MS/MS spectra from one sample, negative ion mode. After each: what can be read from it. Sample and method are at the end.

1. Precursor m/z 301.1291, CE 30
(59.0138, 999) [C2H3O2-] (87.0093, 366) [C3H3O3-] (290.7044, 218)
Annotation?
The ion is C14H21O7-. Estimated probability 0.93. tR 791 s.

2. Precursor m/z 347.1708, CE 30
(50.9143, 167) (59.0136, 999) [C2H3O2-] (181.0366, 176) (212.7864, 162)
What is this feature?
The ion is C16H27O8-. Estimated probability 0.91. tR 791 s.

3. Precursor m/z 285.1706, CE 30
(59.0139, 999) [C2H3O2-] (87.0088, 579) [C3H3O3-]
Annotation?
The ion is C15H25O5-. Estimated probability 0.93. tR 791 s.

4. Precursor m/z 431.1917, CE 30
(59.0138, 999) [C2H3O2-] (87.0089, 458) [C3H3O3-] (113.0613, 310) [C6H9O2-] (183.8878, 247) (355.0453, 251)
What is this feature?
The ion is C20H31O10-. Estimated probability 0.90. tR 791 s.

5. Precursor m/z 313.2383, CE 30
(51.9148, 234) (59.0139, 999) [C2H3O2-] (91.0221, 443) (313.2390, 873) [C18H33O4- (precursor)]
Best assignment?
The ion is C18H33O4-. Estimated probability 0.96. tR 791 s.

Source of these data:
Mass spectrometer: Thermo Orbitrap ID-X Tribrid
Study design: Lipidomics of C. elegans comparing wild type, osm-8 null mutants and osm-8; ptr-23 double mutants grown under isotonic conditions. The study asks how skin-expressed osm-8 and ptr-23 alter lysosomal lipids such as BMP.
Run type: pooled QC
Method: negative mode lipidomics, C18
Sample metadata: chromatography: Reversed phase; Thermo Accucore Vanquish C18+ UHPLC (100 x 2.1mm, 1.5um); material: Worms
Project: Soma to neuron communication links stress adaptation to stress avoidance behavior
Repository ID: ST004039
